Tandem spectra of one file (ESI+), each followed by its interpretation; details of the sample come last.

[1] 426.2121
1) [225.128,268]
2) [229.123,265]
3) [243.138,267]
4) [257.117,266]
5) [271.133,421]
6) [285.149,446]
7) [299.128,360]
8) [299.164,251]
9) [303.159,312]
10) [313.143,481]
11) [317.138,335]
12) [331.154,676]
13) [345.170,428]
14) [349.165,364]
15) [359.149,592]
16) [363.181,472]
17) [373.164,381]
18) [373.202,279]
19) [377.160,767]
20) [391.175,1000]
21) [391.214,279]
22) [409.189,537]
Likely formula C21H28O8 ([M+NH4]+, ion C21H32NO8+). (p = 0.98). Retention 7.6 min.
Annotated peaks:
- 225.128 = C16H17O+
- 229.123 = C15H17O2+ (C6H15NO6 lost)
- 243.138 = C16H19O2+ (C5H13NO6 lost)
- 285.149 = C18H21O3+ (C3H11NO5 lost)
- 299.128 = C18H19O4+ (C3H13NO4 lost)
- 299.164 = C19H23O3+ (C2H9NO5 lost)
- 303.159 = C18H23O4+ (C3H9NO4 lost)
- 313.143 = C19H21O4+ (C2H11NO4 lost)
- 317.138 = C18H21O5+ (C3H11NO3 lost)
- 331.154 = C19H23O5+ (C2H9NO3 lost)
- 345.170 = C20H25O5+ (CH7NO3 lost)
- 349.165 = C19H25O6+ (C2H7NO2 lost)
- 359.149 = C20H23O6+ (CH9NO2 lost)
- 363.181 = C20H27O6+ (CH5NO2 lost)
- 373.164 = C21H25O6+ (2 H2O + NH3 lost)
- 377.160 = C20H25O7+ (CH7NO lost)
- 391.175 = C21H27O7+ (H2O + NH3 lost)

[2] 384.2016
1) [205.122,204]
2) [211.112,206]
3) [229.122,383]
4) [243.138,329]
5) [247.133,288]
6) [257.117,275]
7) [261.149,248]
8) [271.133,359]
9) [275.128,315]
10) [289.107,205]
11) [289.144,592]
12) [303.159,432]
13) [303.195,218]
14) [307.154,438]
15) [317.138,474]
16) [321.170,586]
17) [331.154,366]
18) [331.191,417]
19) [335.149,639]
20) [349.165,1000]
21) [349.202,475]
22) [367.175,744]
Likely formula C19H26O7 ([M+NH4]+, ion C19H30NO7+). (p = 0.98). Retention 7.6 min.
Annotated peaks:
- 205.122 = C13H17O2+ (C6H13NO5 lost)
- 211.112 = C15H15O+ (C4H15NO6 lost)
- 243.138 = C16H19O2+ (C3H11NO5 lost)
- 247.133 = C15H19O3+ (C4H11NO4 lost)
- 257.117 = C16H17O3+ (C3H13NO4 lost)
- 261.149 = C16H21O3+ (C3H9NO4 lost)
- 271.133 = C17H19O3+ (C2H11NO4 lost)
- 275.128 = C16H19O4+ (C3H11NO3 lost)
- 289.107 = C16H17O5+ (C3H13NO2 lost)
- 289.144 = C17H21O4+ (C2H9NO3 lost)
- 303.159 = C18H23O4+ (CH7NO3 lost)
- 307.154 = C17H23O5+ (C2H7NO2 lost)
- 317.138 = C18H21O5+ (CH9NO2 lost)
- 321.170 = C18H25O5+ (CH5NO2 lost)
- 331.154 = C19H23O5+ (2 H2O + NH3 lost)
- 335.149 = C18H23O6+ (CH7NO lost)
- 349.165 = C19H25O6+ (H2O + NH3 lost)
- 367.175 = C19H27O7+ (NH3 lost)

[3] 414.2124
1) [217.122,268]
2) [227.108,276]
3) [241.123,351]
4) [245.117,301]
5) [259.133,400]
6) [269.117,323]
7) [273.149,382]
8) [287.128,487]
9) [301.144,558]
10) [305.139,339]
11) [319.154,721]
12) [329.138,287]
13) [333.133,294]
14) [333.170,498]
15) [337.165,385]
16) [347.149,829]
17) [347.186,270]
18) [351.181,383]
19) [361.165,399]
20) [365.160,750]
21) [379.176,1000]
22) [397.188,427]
Likely formula C20H28O8 ([M+NH4]+, ion C20H32NO8+). (p = 0.97). Retention 7.6 min.
Annotated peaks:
- 217.122 = C14H17O2+ (C6H15NO6 lost)
- 227.108 = C15H15O2+ (C5H17NO6 lost)
- 269.117 = C17H17O3+ (C3H15NO5 lost)
- 273.149 = C17H21O3+ (C3H11NO5 lost)
- 287.128 = C17H19O4+ (C3H13NO4 lost)
- 301.144 = C18H21O4+ (C2H11NO4 lost)
- 305.139 = C17H21O5+ (C3H11NO3 lost)
- 319.154 = C18H23O5+ (C2H9NO3 lost)
- 329.138 = C19H21O5+ (CH11NO3 lost)
- 333.133 = C18H21O6+ (C2H11NO2 lost)
- 333.170 = C19H25O5+ (CH7NO3 lost)
- 337.165 = C18H25O6+ (C2H7NO2 lost)
- 347.149 = C19H23O6+ (CH9NO2 lost)
- 351.181 = C19H27O6+ (CH5NO2 lost)
- 361.165 = C20H25O6+ (2 H2O + NH3 lost)
- 365.160 = C19H25O7+ (CH7NO lost)
- 379.176 = C20H27O7+ (H2O + NH3 lost)

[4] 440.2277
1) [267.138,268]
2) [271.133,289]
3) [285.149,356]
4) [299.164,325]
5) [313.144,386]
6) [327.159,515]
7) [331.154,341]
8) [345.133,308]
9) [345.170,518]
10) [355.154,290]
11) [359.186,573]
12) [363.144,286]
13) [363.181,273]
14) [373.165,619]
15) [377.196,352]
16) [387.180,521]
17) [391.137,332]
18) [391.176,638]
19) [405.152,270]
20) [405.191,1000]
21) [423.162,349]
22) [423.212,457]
Likely formula C22H30O8 ([M+NH4]+, ion C22H34NO8+). (p = 0.96). Retention 7.6 min.
Annotated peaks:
- 299.164 = C19H23O3+ (C3H11NO5 lost)
- 313.144 = C19H21O4+ (C3H13NO4 lost)
- 327.159 = C20H23O4+ (C2H11NO4 lost)
- 331.154 = C19H23O5+ (C3H11NO3 lost)
- 345.133 = C19H21O6+ (C3H13NO2 lost)
- 345.170 = C20H25O5+ (C2H9NO3 lost)
- 355.154 = C21H23O5+ (CH11NO3 lost)
- 359.186 = C21H27O5+ (CH7NO3 lost)
- 363.144 = C19H23O7+ (C3H11NO lost)
- 363.181 = C20H27O6+ (C2H7NO2 lost)
- 373.165 = C21H25O6+ (CH9NO2 lost)
- 377.196 = C21H29O6+ (CH5NO2 lost)
- 387.180 = C22H27O6+ (2 H2O + NH3 lost)
- 391.176 = C21H27O7+ (CH7NO lost)
- 405.191 = C22H29O7+ (H2O + NH3 lost)

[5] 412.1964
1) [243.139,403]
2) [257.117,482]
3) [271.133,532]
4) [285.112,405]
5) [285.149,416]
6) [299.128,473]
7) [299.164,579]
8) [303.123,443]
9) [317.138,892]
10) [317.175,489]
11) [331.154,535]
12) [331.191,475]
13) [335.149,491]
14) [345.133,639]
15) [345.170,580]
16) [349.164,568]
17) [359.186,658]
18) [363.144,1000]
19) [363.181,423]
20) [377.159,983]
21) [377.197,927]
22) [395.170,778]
Likely formula C20H26O8 ([M+NH4]+, ion C20H30NO8+). (p = 0.97). Retention 7.7 min.
Annotated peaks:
- 243.139 = C16H19O2+ (C4H11NO6 lost)
- 271.133 = C17H19O3+ (C3H11NO5 lost)
- 285.112 = C17H17O4+ (C3H13NO4 lost)
- 285.149 = C18H21O3+ (C2H9NO5 lost)
- 299.128 = C18H19O4+ (C2H11NO4 lost)
- 299.164 = C19H23O3+ (CH7NO5 lost)
- 303.123 = C17H19O5+ (C3H11NO3 lost)
- 317.138 = C18H21O5+ (C2H9NO3 lost)
- 317.175 = C19H25O4+ (CH5NO4 lost)
- 331.154 = C19H23O5+ (CH7NO3 lost)
- 335.149 = C18H23O6+ (C2H7NO2 lost)
- 345.133 = C19H21O6+ (CH9NO2 lost)
- 349.164 = C19H25O6+ (CH5NO2 lost)
- 363.144 = C19H23O7+ (CH7NO lost)
- 395.170 = C20H27O8+ (NH3 lost)

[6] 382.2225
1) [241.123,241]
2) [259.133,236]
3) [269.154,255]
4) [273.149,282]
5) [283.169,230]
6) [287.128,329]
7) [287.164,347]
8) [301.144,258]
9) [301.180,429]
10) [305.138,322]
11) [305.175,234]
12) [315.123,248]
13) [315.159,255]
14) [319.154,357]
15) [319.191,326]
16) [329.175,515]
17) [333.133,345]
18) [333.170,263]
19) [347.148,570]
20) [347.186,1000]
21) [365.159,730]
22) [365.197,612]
Likely formula C20H28O6 ([M+NH4]+, ion C20H32NO6+). (p = 0.99). Retention 7.7 min.
Annotated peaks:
- 269.154 = C18H21O2+ (C2H11NO4 lost)
- 273.149 = C17H21O3+ (C3H11NO3 lost)
- 283.169 = C19H23O2+ (CH9NO4 lost)
- 287.128 = C17H19O4+ (C3H13NO2 lost)
- 287.164 = C18H23O3+ (C2H9NO3 lost)
- 301.144 = C18H21O4+ (C2H11NO2 lost)
- 301.180 = C19H25O3+ (CH7NO3 lost)
- 305.138 = C17H21O5+ (C3H11NO lost)
- 305.175 = C18H25O4+ (C2H7NO2 lost)
- 315.159 = C19H23O4+ (CH9NO2 lost)
- 319.154 = C18H23O5+ (C2H9NO lost)
- 319.191 = C19H27O4+ (CH5NO2 lost)
- 329.175 = C20H25O4+ (2 H2O + NH3 lost)
- 333.170 = C19H25O5+ (CH7NO lost)
- 347.186 = C20H27O5+ (H2O + NH3 lost)
- 365.197 = C20H29O6+ (NH3 lost)

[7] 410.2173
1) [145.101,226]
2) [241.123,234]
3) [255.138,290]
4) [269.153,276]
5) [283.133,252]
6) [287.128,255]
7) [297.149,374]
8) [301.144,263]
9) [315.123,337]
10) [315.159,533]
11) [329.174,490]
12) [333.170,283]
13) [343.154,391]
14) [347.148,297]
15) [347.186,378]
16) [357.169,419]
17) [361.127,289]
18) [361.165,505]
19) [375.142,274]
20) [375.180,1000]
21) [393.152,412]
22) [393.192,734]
Likely formula C21H28O7 ([M+NH4]+, ion C21H32NO7+). (p = 0.97). Retention 7.7 min.
Annotated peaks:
- 145.101 = C11H13+
- 269.153 = C18H21O2+ (C3H11NO5 lost)
- 283.133 = C18H19O3+ (C3H13NO4 lost)
- 297.149 = C19H21O3+ (C2H11NO4 lost)
- 301.144 = C18H21O4+ (C3H11NO3 lost)
- 315.123 = C18H19O5+ (C3H13NO2 lost)
- 315.159 = C19H23O4+ (C2H9NO3 lost)
- 329.174 = C20H25O4+ (CH7NO3 lost)
- 333.170 = C19H25O5+ (C2H7NO2 lost)
- 343.154 = C20H23O5+ (CH9NO2 lost)
- 347.186 = C20H27O5+ (CH5NO2 lost)
- 357.169 = C21H25O5+ (2 H2O + NH3 lost)
- 361.165 = C20H25O6+ (CH7NO lost)
- 375.180 = C21H27O6+ (H2O + NH3 lost)
- 393.192 = C21H29O7+ (NH3 lost)

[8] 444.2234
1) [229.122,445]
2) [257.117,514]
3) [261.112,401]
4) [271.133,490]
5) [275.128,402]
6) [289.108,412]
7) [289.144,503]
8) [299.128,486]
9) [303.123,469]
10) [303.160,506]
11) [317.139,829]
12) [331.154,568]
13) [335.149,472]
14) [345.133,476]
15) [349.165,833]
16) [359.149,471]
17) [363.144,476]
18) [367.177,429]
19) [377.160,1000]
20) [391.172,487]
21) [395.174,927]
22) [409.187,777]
Likely formula C21H30O9 ([M+NH4]+, ion C21H34NO9+). (p = 0.96). Retention 7.7 min.
Annotated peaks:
- 229.122 = C15H17O2+
- 299.128 = C18H19O4+ (C3H15NO5 lost)
- 303.160 = C18H23O4+ (C3H11NO5 lost)
- 317.139 = C18H21O5+ (C3H13NO4 lost)
- 331.154 = C19H23O5+ (C2H11NO4 lost)
- 335.149 = C18H23O6+ (C3H11NO3 lost)
- 345.133 = C19H21O6+ (C2H13NO3 lost)
- 349.165 = C19H25O6+ (C2H9NO3 lost)
- 359.149 = C20H23O6+ (CH11NO3 lost)
- 363.144 = C19H23O7+ (C2H11NO2 lost)
- 377.160 = C20H25O7+ (CH9NO2 lost)
- 409.187 = C21H29O8+ (H2O + NH3 lost)

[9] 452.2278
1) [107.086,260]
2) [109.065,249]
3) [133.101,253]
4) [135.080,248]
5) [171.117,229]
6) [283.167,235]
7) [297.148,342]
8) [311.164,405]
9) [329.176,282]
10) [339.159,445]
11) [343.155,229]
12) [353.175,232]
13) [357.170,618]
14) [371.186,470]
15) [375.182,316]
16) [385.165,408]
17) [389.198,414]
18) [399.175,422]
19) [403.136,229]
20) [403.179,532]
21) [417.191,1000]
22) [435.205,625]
Likely formula C23H30O8 ([M+NH4]+, ion C23H34NO8+). (p = 0.94). Retention 7.7 min.
Annotated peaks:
- 107.086 = C8H11+
- 109.065 = C7H9O+
- 133.101 = C10H13+
- 135.080 = C9H11O+
- 171.117 = C13H15+
- 311.164 = C20H23O3+ (C3H11NO5 lost)
- 329.176 = C20H25O4+ (C3H9NO4 lost)
- 339.159 = C21H23O4+ (C2H11NO4 lost)
- 343.155 = C20H23O5+ (C3H11NO3 lost)
- 353.175 = C22H25O4+ (CH9NO4 lost)
- 357.170 = C21H25O5+ (C2H9NO3 lost)
- 371.186 = C22H27O5+ (CH7NO3 lost)
- 385.165 = C22H25O6+ (CH9NO2 lost)
- 417.191 = C23H29O7+ (H2O + NH3 lost)

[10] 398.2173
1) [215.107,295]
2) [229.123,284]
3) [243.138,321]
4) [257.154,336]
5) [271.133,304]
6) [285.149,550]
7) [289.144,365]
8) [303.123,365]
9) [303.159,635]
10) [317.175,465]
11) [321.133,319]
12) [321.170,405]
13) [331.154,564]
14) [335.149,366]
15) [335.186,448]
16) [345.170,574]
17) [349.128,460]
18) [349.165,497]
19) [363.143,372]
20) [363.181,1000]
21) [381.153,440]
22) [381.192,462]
Likely formula C20H28O7 ([M+NH4]+, ion C20H32NO7+). (p = 0.97). Retention 7.7 min.
Annotated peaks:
- 215.107 = C14H15O2+ (C6H17NO5 lost)
- 257.154 = C17H21O2+ (C3H11NO5 lost)
- 271.133 = C17H19O3+ (C3H13NO4 lost)
- 285.149 = C18H21O3+ (C2H11NO4 lost)
- 289.144 = C17H21O4+ (C3H11NO3 lost)
- 303.123 = C17H19O5+ (C3H13NO2 lost)
- 303.159 = C18H23O4+ (C2H9NO3 lost)
- 317.175 = C19H25O4+ (CH7NO3 lost)
- 321.133 = C17H21O6+ (C3H11NO lost)
- 321.170 = C18H25O5+ (C2H7NO2 lost)
- 331.154 = C19H23O5+ (CH9NO2 lost)
- 335.149 = C18H23O6+ (C2H9NO lost)
- 335.186 = C19H27O5+ (CH5NO2 lost)
- 345.170 = C20H25O5+ (2 H2O + NH3 lost)
- 349.165 = C19H25O6+ (CH7NO lost)
- 363.181 = C20H27O6+ (H2O + NH3 lost)
- 381.192 = C20H29O7+ (NH3 lost)

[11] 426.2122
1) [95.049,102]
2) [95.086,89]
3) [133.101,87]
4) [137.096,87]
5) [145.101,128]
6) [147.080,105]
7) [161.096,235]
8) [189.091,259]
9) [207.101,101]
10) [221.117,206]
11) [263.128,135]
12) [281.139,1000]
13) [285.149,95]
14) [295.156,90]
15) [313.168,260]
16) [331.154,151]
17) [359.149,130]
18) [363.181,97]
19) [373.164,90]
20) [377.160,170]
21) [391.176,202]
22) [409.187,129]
The ion is C21H32NO8+. (p = 0.97). Retention 7.7 min.
Annotated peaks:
- 95.049 = C6H7O+
- 95.086 = C7H11+
- 133.101 = C10H13+
- 137.096 = C9H13O+
- 145.101 = C11H13+
- 147.080 = C10H11O+
- 161.096 = C11H13O+
- 189.091 = C12H13O2+
- 207.101 = C12H15O3+
- 221.117 = C13H17O3+
- 263.128 = C15H19O4+ (C6H13NO4 lost)
- 281.139 = C15H21O5+ (C6H11NO3 lost)
- 285.149 = C18H21O3+ (C3H11NO5 lost)
- 313.168 = C19H23NO3+•
- 331.154 = C19H23O5+ (C2H9NO3 lost)
- 359.149 = C20H23O6+ (CH9NO2 lost)
- 363.181 = C20H27O6+ (CH5NO2 lost)
- 373.164 = C21H25O6+ (2 H2O + NH3 lost)
- 377.160 = C20H25O7+ (CH7NO lost)
- 391.176 = C21H27O7+ (H2O + NH3 lost)
- 409.187 = C21H29O8+ (NH3 lost)

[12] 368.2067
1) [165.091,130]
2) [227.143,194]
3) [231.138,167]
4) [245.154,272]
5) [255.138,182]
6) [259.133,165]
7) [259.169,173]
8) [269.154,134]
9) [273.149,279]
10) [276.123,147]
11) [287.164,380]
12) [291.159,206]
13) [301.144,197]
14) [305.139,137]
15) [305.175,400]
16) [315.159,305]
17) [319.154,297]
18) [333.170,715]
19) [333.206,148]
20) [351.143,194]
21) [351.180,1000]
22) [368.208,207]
Likely formula C19H26O6 ([M+NH4]+, ion C19H30NO6+). (p = 0.96). Retention 7.7 min.
Annotated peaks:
- 165.091 = C10H13O2+
- 227.143 = C16H19O+ (C3H11NO5 lost)
- 231.138 = C15H19O2+ (C4H11NO4 lost)
- 245.154 = C16H21O2+ (C3H9NO4 lost)
- 255.138 = C17H19O2+ (C2H11NO4 lost)
- 259.133 = C16H19O3+ (C3H11NO3 lost)
- 259.169 = C17H23O2+ (C2H7NO4 lost)
- 269.154 = C18H21O2+ (CH9NO4 lost)
- 273.149 = C17H21O3+ (C2H9NO3 lost)
- 287.164 = C18H23O3+ (CH7NO3 lost)
- 291.159 = C17H23O4+ (C2H7NO2 lost)
- 301.144 = C18H21O4+ (CH9NO2 lost)
- 305.139 = C17H21O5+ (C2H9NO lost)
- 305.175 = C18H25O4+ (CH5NO2 lost)
- 315.159 = C19H23O4+ (2 H2O + NH3 lost)
- 319.154 = C18H23O5+ (CH7NO lost)
- 333.170 = C19H25O5+ (H2O + NH3 lost)
- 351.180 = C19H27O6+ (NH3 lost)
- 368.208 = C19H30NO6+ (precursor)

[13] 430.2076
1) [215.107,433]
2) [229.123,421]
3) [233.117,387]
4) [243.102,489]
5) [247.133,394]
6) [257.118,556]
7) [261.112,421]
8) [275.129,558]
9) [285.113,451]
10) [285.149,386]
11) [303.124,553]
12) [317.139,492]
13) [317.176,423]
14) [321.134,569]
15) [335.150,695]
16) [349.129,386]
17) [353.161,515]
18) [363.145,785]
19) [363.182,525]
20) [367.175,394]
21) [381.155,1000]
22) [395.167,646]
Likely formula C20H28O9 ([M+NH4]+, ion C20H32NO9+). (p = 0.95). Retention 7.7 min.
Annotated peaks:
- 215.107 = C14H15O2+
- 229.123 = C15H17O2+
- 233.117 = C14H17O3+ (C6H15NO6 lost)
- 247.133 = C15H19O3+ (C5H13NO6 lost)
- 285.113 = C17H17O4+ (C3H15NO5 lost)
- 285.149 = C18H21O3+ (C2H11NO6 lost)
- 303.124 = C17H19O5+ (C3H13NO4 lost)
- 317.139 = C18H21O5+ (C2H11NO4 lost)
- 317.176 = C19H25O4+ (CH7NO5 lost)
- 321.134 = C17H21O6+ (C3H11NO3 lost)
- 349.129 = C18H21O7+ (C2H11NO2 lost)
- 363.145 = C19H23O7+ (CH9NO2 lost)
- 367.175 = C19H27O7+ (CH5NO2 lost)
- 381.155 = C19H25O8+ (CH7NO lost)

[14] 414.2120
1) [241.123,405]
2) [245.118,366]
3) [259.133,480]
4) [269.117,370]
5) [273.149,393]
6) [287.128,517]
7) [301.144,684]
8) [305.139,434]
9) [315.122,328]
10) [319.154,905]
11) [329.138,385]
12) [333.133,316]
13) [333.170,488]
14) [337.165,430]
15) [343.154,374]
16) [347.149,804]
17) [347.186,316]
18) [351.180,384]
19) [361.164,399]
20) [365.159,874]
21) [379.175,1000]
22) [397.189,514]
Likely formula C20H28O8 ([M+NH4]+, ion C20H32NO8+). (p = 0.97). Retention 7.7 min.
Annotated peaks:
- 269.117 = C17H17O3+ (C3H15NO5 lost)
- 273.149 = C17H21O3+ (C3H11NO5 lost)
- 287.128 = C17H19O4+ (C3H13NO4 lost)
- 301.144 = C18H21O4+ (C2H11NO4 lost)
- 305.139 = C17H21O5+ (C3H11NO3 lost)
- 315.122 = C18H19O5+ (C2H13NO3 lost)
- 319.154 = C18H23O5+ (C2H9NO3 lost)
- 329.138 = C19H21O5+ (CH11NO3 lost)
- 333.133 = C18H21O6+ (C2H11NO2 lost)
- 333.170 = C19H25O5+ (CH7NO3 lost)
- 337.165 = C18H25O6+ (C2H7NO2 lost)
- 343.154 = C20H23O5+ (H9NO3 lost)
- 347.149 = C19H23O6+ (CH9NO2 lost)
- 351.180 = C19H27O6+ (CH5NO2 lost)
- 361.164 = C20H25O6+ (2 H2O + NH3 lost)
- 365.159 = C19H25O7+ (CH7NO lost)
- 379.175 = C20H27O7+ (H2O + NH3 lost)

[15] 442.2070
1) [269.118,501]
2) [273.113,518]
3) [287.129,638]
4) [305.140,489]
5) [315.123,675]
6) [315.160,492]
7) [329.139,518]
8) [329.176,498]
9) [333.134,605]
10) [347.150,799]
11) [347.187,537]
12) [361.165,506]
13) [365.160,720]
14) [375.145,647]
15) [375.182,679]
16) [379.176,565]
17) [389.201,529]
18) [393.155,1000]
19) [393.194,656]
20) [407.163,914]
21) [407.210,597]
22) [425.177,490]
Likely formula C21H28O9 ([M+NH4]+, ion C21H32NO9+). (p = 0.91). Retention 7.7 min.
Annotated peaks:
- 315.123 = C18H19O5+ (C3H13NO4 lost)
- 315.160 = C19H23O4+ (C2H9NO5 lost)
- 329.139 = C19H21O5+ (C2H11NO4 lost)
- 329.176 = C20H25O4+ (CH7NO5 lost)
- 333.134 = C18H21O6+ (C3H11NO3 lost)
- 347.150 = C19H23O6+ (C2H9NO3 lost)
- 361.165 = C20H25O6+ (CH7NO3 lost)
- 365.160 = C19H25O7+ (C2H7NO2 lost)
- 375.145 = C20H23O7+ (CH9NO2 lost)
- 379.176 = C20H27O7+ (CH5NO2 lost)
- 393.155 = C20H25O8+ (CH7NO lost)

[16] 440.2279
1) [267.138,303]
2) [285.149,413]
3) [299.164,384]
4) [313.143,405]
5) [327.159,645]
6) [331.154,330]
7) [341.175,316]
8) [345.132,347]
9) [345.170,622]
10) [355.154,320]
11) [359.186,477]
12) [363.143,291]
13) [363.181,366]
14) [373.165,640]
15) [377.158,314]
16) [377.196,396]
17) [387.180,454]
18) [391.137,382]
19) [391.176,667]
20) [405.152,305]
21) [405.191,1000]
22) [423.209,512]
Likely formula C22H30O8 ([M+NH4]+, ion C22H34NO8+). (p = 0.98). Retention 7.8 min.
Annotated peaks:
- 299.164 = C19H23O3+ (C3H11NO5 lost)
- 313.143 = C19H21O4+ (C3H13NO4 lost)
- 327.159 = C20H23O4+ (C2H11NO4 lost)
- 331.154 = C19H23O5+ (C3H11NO3 lost)
- 341.175 = C21H25O4+ (CH9NO4 lost)
- 345.170 = C20H25O5+ (C2H9NO3 lost)
- 355.154 = C21H23O5+ (CH11NO3 lost)
- 359.186 = C21H27O5+ (CH7NO3 lost)
- 363.181 = C20H27O6+ (C2H7NO2 lost)
- 373.165 = C21H25O6+ (CH9NO2 lost)
- 377.196 = C21H29O6+ (CH5NO2 lost)
- 387.180 = C22H27O6+ (2 H2O + NH3 lost)
- 391.176 = C21H27O7+ (CH7NO lost)
- 405.191 = C22H29O7+ (H2O + NH3 lost)

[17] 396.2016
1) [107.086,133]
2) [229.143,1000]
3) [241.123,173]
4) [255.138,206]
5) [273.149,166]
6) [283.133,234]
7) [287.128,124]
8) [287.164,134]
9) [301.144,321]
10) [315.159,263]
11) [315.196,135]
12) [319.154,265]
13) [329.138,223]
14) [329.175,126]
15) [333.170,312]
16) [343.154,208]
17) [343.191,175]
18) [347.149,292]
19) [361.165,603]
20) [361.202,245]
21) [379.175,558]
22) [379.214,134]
Likely formula C20H26O7 ([M+NH4]+, ion C20H30NO7+). (p = 0.98). Retention 7.8 min.
Annotated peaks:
- 107.086 = C8H11+
- 229.143 = C12H21O4+ (C8H9NO3 lost)
- 255.138 = C17H19O2+ (C3H11NO5 lost)
- 273.149 = C17H21O3+ (C3H9NO4 lost)
- 283.133 = C18H19O3+ (C2H11NO4 lost)
- 287.128 = C17H19O4+ (C3H11NO3 lost)
- 287.164 = C18H23O3+ (C2H7NO4 lost)
- 301.144 = C18H21O4+ (C2H9NO3 lost)
- 315.159 = C19H23O4+ (CH7NO3 lost)
- 319.154 = C18H23O5+ (C2H7NO2 lost)
- 329.138 = C19H21O5+ (CH9NO2 lost)
- 333.170 = C19H25O5+ (CH5NO2 lost)
- 343.154 = C20H23O5+ (2 H2O + NH3 lost)
- 347.149 = C19H23O6+ (CH7NO lost)
- 361.165 = C20H25O6+ (H2O + NH3 lost)
- 379.175 = C20H27O7+ (NH3 lost)
Ranked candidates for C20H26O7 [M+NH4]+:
- COC(=O)CC1OC(=O)C=C2C3(C)CCCC(C)(C(C)=O)C3C(O)C3OC213 0.10
- other 0.90

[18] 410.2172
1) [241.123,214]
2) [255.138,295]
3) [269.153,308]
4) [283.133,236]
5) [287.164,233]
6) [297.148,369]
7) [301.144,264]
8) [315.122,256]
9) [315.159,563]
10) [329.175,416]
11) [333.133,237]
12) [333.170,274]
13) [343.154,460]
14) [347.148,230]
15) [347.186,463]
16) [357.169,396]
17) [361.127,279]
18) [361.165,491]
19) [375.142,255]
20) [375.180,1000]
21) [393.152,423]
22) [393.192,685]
Likely formula C21H28O7 ([M+NH4]+, ion C21H32NO7+). (p = 0.98). Retention 7.8 min.
Annotated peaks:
- 269.153 = C18H21O2+ (C3H11NO5 lost)
- 283.133 = C18H19O3+ (C3H13NO4 lost)
- 287.164 = C18H23O3+ (C3H9NO4 lost)
- 297.148 = C19H21O3+ (C2H11NO4 lost)
- 301.144 = C18H21O4+ (C3H11NO3 lost)
- 315.122 = C18H19O5+ (C3H13NO2 lost)
- 315.159 = C19H23O4+ (C2H9NO3 lost)
- 329.175 = C20H25O4+ (CH7NO3 lost)
- 333.133 = C18H21O6+ (C3H11NO lost)
- 333.170 = C19H25O5+ (C2H7NO2 lost)
- 343.154 = C20H23O5+ (CH9NO2 lost)
- 347.186 = C20H27O5+ (CH5NO2 lost)
- 357.169 = C21H25O5+ (2 H2O + NH3 lost)
- 361.165 = C20H25O6+ (CH7NO lost)
- 375.180 = C21H27O6+ (H2O + NH3 lost)
- 393.192 = C21H29O7+ (NH3 lost)

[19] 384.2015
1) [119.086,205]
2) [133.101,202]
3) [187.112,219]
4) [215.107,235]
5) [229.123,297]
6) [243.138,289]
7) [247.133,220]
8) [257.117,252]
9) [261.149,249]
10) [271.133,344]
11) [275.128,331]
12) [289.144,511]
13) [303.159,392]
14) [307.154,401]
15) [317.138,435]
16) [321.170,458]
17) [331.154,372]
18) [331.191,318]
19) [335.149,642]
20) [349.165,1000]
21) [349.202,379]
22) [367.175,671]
Likely formula C19H26O7 ([M+NH4]+, ion C19H30NO7+). (p = 0.98). Retention 7.8 min.
Annotated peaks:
- 119.086 = C9H11+
- 133.101 = C10H13+
- 187.112 = C13H15O+ (C6H15NO6 lost)
- 243.138 = C16H19O2+ (C3H11NO5 lost)
- 247.133 = C15H19O3+ (C4H11NO4 lost)
- 257.117 = C16H17O3+ (C3H13NO4 lost)
- 261.149 = C16H21O3+ (C3H9NO4 lost)
- 271.133 = C17H19O3+ (C2H11NO4 lost)
- 275.128 = C16H19O4+ (C3H11NO3 lost)
- 289.144 = C17H21O4+ (C2H9NO3 lost)
- 303.159 = C18H23O4+ (CH7NO3 lost)
- 307.154 = C17H23O5+ (C2H7NO2 lost)
- 317.138 = C18H21O5+ (CH9NO2 lost)
- 321.170 = C18H25O5+ (CH5NO2 lost)
- 331.154 = C19H23O5+ (2 H2O + NH3 lost)
- 335.149 = C18H23O6+ (CH7NO lost)
- 349.165 = C19H25O6+ (H2O + NH3 lost)
- 367.175 = C19H27O7+ (NH3 lost)

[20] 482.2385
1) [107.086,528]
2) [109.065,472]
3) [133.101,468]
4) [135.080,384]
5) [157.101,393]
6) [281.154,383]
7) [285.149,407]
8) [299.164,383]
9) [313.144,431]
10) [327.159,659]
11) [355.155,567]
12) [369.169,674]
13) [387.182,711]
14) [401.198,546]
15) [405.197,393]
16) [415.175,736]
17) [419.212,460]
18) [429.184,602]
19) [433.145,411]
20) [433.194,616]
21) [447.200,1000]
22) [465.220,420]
Likely formula C24H32O9 ([M+NH4]+, ion C24H36NO9+). (p = 0.91). Retention 7.8 min.
Annotated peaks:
- 107.086 = C8H11+
- 109.065 = C7H9O+
- 133.101 = C10H13+
- 135.080 = C9H11O+
- 157.101 = C12H13+
- 285.149 = C18H21O3+ (C6H15NO6 lost)
- 299.164 = C19H23O3+ (C5H13NO6 lost)
- 355.155 = C21H23O5+ (C3H13NO4 lost)
- 369.169 = C22H25O5+ (C2H11NO4 lost)
- 415.175 = C23H27O7+ (CH9NO2 lost)
- 447.200 = C24H31O8+ (H2O + NH3 lost)

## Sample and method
Source given for the study: environmental samples
Acquired on: Q Exactive
Study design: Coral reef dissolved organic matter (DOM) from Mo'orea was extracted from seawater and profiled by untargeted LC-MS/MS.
Method: Q Exactive LC-MS/MS, PPL extract
Material: seawater DOM (PPL extract)
Setting: coral reef, Mo'orea
Data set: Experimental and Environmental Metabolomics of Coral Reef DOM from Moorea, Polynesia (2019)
